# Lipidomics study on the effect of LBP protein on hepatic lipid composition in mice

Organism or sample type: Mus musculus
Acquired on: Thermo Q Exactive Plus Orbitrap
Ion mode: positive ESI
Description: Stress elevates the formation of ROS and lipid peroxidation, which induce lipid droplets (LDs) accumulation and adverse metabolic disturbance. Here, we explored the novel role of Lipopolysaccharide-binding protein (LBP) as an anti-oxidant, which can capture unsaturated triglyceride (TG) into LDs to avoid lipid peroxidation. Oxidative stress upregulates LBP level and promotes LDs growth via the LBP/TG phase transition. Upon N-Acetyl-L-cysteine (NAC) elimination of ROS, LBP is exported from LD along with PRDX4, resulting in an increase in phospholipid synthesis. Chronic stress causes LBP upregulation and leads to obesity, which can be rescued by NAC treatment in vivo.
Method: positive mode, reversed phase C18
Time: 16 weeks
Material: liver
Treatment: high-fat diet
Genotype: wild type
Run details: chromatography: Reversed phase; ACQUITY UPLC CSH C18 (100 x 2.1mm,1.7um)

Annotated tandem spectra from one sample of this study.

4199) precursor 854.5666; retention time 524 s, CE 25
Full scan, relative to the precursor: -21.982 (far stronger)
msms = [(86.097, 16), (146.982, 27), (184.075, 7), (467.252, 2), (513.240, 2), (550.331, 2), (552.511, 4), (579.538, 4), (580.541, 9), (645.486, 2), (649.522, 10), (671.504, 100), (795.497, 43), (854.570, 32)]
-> Ion C48H82NNaO8P+, likely [M+Na]+ of C48H82NO8P; structure open. Likely class: Glycerophospholipids. Estimated probability 0.92.
Annotated peaks: 854.570 C48H82NNaO8P+ precursor | 671.504 C36H73NaO7P+ loss of C12H9NO | 146.982 C2H5NaO4P+ | 86.097 C5H12N+

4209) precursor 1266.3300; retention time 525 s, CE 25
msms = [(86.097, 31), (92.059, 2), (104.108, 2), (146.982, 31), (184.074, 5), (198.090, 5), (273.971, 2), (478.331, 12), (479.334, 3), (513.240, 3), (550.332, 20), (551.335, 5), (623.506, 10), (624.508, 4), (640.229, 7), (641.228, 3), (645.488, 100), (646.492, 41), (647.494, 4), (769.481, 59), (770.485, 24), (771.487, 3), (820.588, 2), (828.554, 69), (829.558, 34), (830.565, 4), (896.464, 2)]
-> No annotation.

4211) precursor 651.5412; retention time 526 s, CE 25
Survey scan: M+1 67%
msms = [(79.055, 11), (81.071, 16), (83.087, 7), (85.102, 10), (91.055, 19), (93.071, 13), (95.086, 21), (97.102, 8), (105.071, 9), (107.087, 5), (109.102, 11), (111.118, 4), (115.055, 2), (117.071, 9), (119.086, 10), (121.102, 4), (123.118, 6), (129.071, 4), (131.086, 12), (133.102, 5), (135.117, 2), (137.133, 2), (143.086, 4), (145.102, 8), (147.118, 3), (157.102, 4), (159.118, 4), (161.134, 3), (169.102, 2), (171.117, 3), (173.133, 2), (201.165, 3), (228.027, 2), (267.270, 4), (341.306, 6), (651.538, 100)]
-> Ion C43H71O4+, likely [M+H-H2O]+ of C43H72O5; structure open. Likely class: Glycerolipids. Estimated probability 0.92.
Annotated peaks: 651.538 C43H71O4+ precursor | 267.270 C18H35O+ | 201.165 C15H21+ | 173.133 C13H17+ | 171.117 C13H15+ | 169.102 C13H13+ | 161.134 C12H17+ | 159.118 C12H15+ | 157.102 C12H13+ | 147.118 C11H15+ | 145.102 C11H13+ | 143.086 C11H11+ | 137.133 C10H17+ | 135.117 C10H15+ | 133.102 C10H13+ | 131.086 C10H11+ | 129.071 C10H9+ | 123.118 C9H15+ | 121.102 C9H13+ | 119.086 C9H11+ | 117.071 C9H9+ | 115.055 C9H7+ | 111.118 C8H15+ | 109.102 C8H13+ | 107.087 C8H11+ | 105.071 C8H9+ | 97.102 C7H13+ | 95.086 C7H11+ | 93.071 C7H9+ | 91.055 C7H7+ | 85.102 C6H13+ | 83.087 C6H11+ | 81.071 C6H9+ | 79.055 C6H7+

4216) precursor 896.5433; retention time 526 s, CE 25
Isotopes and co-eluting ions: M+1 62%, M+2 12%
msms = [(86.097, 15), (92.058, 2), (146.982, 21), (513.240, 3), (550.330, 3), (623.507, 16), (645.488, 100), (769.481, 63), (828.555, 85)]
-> Unassigned.

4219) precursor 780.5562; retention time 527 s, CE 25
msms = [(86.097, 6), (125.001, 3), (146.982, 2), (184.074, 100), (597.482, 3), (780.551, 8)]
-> Ion C44H79NO8P+, likely [M+H]+ of C44H78NO8P; structure open. Likely class: Glycerophospholipids. Estimated probability 1.00.
Annotated peaks: 184.074 C5H15NO4P+ | 86.097 C5H12N+

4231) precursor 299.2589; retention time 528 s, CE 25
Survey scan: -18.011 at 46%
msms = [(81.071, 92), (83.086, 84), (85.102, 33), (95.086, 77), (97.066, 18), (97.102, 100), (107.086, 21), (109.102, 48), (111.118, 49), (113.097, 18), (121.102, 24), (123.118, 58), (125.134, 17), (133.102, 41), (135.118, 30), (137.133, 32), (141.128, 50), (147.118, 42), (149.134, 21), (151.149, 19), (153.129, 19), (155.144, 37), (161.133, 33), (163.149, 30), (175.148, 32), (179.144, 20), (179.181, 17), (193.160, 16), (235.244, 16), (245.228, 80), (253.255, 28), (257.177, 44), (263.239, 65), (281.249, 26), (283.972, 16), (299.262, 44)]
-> Composition C18H35O3+; not identified further. Estimated probability 1.00.
Annotated peaks: 299.262 C18H35O3+ precursor | 263.239 C18H31O+ loss of 2 H2O | 253.255 C17H33O+ loss of CH2O2 | 245.228 C18H29+ loss of 3 H2O | 235.244 C17H31+ loss of CH2O2 + H2O | 179.181 C13H23+ loss of C5H12O3 | 163.149 C12H19+ loss of C6H16O3 | 161.133 C12H17+ loss of C6H18O3 | 155.144 C10H19O+ loss of C8H16O2 | 153.129 C10H17O+ loss of C8H18O2 | 151.149 C11H19+ loss of C7H16O3 | 149.134 C11H17+ loss of C7H18O3 | 147.118 C11H15+ loss of C7H20O3 | 141.128 C9H17O+ loss of C9H18O2 | 137.133 C10H17+ loss of C8H18O3 | 135.118 C10H15+ loss of C8H20O3 | 133.102 C10H13+ loss of C8H22O3 | 125.134 C9H17+ loss of C9H18O3 | 123.118 C9H15+ loss of C9H20O3 | 121.102 C9H13+ loss of C9H22O3 | 113.097 C7H13O+ loss of C11H22O2 | 111.118 C8H15+ loss of C10H20O3 | 109.102 C8H13+ loss of C10H22O3 | 107.086 C8H11+ loss of C10H24O3 | 97.102 C7H13+ | 97.066 C6H9O+ | 95.086 C7H11+ | 85.102 C6H13+ | 83.086 C6H11+ | 81.071 C6H9+

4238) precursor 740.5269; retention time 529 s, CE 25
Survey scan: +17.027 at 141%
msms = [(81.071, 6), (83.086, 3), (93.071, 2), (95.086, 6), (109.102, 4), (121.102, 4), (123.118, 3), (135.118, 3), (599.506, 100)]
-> Lipid: PE 36:4 (C41H74NO8P, [M+H]+). Sum composition; the individual chains are not resolved.
Annotated peaks: 599.506 C39H67O4+ loss of C2H8NO4P | 121.102 C9H13+ | 109.102 C8H13+ | 95.086 C7H11+ | 81.071 C6H9+

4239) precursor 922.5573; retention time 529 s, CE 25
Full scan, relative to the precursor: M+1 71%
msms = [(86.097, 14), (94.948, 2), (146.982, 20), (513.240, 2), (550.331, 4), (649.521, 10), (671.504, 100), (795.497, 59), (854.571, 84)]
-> Unknown.

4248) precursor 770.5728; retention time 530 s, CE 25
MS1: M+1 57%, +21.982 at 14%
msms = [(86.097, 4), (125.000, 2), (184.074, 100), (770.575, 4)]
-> Composition C43H81NO8P+; not identified further. Likely class: Glycerophospholipids. Estimated probability 0.99.
Annotated peaks: 770.575 C43H81NO8P+ precursor | 184.074 C5H15NO4P+ | 86.097 C5H12N+

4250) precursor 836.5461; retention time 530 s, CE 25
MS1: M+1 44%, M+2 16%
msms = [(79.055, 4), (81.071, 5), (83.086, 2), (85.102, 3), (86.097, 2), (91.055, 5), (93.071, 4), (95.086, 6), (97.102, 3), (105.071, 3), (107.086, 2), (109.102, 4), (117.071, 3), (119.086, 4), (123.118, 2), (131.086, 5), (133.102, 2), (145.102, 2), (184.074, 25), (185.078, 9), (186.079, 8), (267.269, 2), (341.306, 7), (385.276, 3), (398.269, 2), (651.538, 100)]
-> Level 3: PS 40:6 | C46H78NO10P | [M+H]+. Only the total of carbons and double bonds is known.
Annotated peaks: 131.086 C10H11+ | 95.086 C7H11+ | 93.071 C7H9+ | 91.055 C7H7+ | 81.071 C6H9+

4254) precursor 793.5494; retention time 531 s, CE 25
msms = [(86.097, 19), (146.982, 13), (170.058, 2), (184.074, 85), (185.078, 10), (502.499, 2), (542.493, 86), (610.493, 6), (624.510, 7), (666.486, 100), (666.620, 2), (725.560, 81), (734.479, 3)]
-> Unassigned.

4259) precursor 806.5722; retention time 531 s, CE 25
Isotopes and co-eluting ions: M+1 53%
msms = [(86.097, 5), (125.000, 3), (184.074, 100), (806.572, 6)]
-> Lipid PC 38:6 (C46H80NO8P, [M+H]+); chains and positions are not fixed. Estimated probability 0.97.
Annotated peaks: 806.572 C46H81NO8P+ precursor | 184.074 C5H15NO4P+ | 86.097 C5H12N+

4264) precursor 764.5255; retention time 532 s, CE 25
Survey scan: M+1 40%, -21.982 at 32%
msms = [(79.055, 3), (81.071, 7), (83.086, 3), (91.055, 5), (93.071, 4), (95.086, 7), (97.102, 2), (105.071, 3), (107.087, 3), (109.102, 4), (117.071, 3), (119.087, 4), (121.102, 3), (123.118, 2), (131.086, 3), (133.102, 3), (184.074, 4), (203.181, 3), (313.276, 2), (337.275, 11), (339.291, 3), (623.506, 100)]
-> [M+H]+ of PE 38:6, C43H74NO8P (rule-based lipid annotation). Only the total of carbons and double bonds is known.
Annotated peaks: 95.086 C7H11+ | 91.055 C7H7+ | 81.071 C6H9+

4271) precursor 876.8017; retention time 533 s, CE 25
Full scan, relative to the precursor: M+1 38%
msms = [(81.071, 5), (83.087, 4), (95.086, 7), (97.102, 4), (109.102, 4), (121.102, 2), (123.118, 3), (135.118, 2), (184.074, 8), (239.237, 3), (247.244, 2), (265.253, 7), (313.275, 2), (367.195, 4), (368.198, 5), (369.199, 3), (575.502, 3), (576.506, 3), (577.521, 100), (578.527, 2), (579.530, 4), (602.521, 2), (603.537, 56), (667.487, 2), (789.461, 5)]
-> [M+NH4]+ of TG 52:2, C55H102O6 (rule-based lipid annotation).
Annotated peaks: 109.102 C8H13+ | 95.086 C7H11+ | 83.087 C6H11+ | 81.071 C6H9+

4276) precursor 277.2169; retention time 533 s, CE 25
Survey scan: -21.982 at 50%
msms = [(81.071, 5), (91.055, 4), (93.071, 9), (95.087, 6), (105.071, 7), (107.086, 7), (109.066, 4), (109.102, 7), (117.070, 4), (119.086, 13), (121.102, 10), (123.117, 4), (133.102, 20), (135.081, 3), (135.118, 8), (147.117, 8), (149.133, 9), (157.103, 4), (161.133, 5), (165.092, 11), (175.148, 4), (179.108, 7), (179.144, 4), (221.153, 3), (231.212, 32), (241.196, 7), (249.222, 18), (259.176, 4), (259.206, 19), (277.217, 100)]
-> Composition C18H29O2+; not identified further. Estimated probability 1.00.
Annotated peaks: 277.217 C18H29O2+ precursor | 241.196 C18H25+ loss of 2 H2O | 231.212 C17H27+ loss of CH2O2 | 179.144 C12H19O+ loss of C6H10O | 179.108 C11H15O2+ loss of C7H14 | 165.092 C10H13O2+ loss of C8H16 | 161.133 C12H17+ loss of C6H12O2 | 149.133 C11H17+ loss of C7H12O2 | 147.117 C11H15+ loss of C7H14O2 | 135.118 C10H15+ loss of C8H14O2 | 135.081 C9H11O+ loss of C9H18O | 133.102 C10H13+ loss of C8H16O2 | 123.117 C9H15+ loss of C9H14O2 | 121.102 C9H13+ loss of C9H16O2 | 119.086 C9H11+ loss of C9H18O2 | 117.070 C9H9+ loss of C9H20O2 | 109.102 C8H13+ loss of C10H16O2 | 109.066 C7H9O+ loss of C11H20O | 107.086 C8H11+ loss of C10H18O2 | 105.071 C8H9+ loss of C10H20O2 | 95.087 C7H11+ loss of C11H18O2 | 93.071 C7H9+ loss of C11H20O2 | 91.055 C7H7+ loss of C11H22O2 | 81.071 C6H9+ loss of C12H20O2

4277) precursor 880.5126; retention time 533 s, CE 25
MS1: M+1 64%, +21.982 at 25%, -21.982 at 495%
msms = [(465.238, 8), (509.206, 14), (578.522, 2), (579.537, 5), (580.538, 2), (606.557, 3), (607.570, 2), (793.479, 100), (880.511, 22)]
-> Not annotated.

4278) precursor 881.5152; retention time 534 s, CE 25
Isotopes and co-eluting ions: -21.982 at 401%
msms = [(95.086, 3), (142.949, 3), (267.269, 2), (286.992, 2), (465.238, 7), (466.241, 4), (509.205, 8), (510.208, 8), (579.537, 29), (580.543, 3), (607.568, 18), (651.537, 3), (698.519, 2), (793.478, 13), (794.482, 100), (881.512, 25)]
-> Unknown.

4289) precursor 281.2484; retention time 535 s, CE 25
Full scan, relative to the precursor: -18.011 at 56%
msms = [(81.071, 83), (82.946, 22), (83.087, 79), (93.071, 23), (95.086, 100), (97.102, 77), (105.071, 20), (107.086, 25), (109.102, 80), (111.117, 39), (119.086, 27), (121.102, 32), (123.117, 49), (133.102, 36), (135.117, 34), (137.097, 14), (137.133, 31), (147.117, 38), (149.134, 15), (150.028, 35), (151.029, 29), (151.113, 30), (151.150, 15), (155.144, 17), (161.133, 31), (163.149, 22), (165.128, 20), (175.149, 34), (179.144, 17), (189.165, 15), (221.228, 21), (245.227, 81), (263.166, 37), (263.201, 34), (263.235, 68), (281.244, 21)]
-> Composition C18H33O2+; not identified further. Likely class: Fatty Acyls. Estimated probability 1.00.
Annotated peaks: 221.228 C16H29+ loss of C2H4O2 | 179.144 C12H19O+ loss of C6H14O | 165.128 C11H17O+ loss of C7H16O | 163.149 C12H19+ loss of C6H14O2 | 155.144 C10H19O+ loss of C8H14O | 151.150 C11H19+ loss of C7H14O2 | 151.113 C10H15O+ loss of C8H18O | 149.134 C11H17+ loss of C7H16O2 | 147.117 C11H15+ loss of C7H18O2 | 137.133 C10H17+ loss of C8H16O2 | 137.097 C9H13O+ loss of C9H20O | 135.117 C10H15+ loss of C8H18O2 | 133.102 C10H13+ loss of C8H20O2 | 123.117 C9H15+ loss of C9H18O2 | 121.102 C9H13+ loss of C9H20O2 | 119.086 C9H11+ loss of C9H22O2 | 111.117 C8H15+ loss of C10H18O2 | 109.102 C8H13+ loss of C10H20O2 | 107.086 C8H11+ loss of C10H22O2 | 105.071 C8H9+ loss of C10H24O2 | 97.102 C7H13+ loss of C11H20O2 | 95.086 C7H11+ loss of C11H22O2 | 93.071 C7H9+ loss of C11H24O2 | 83.087 C6H11+ loss of C12H22O2 | 81.071 C6H9+
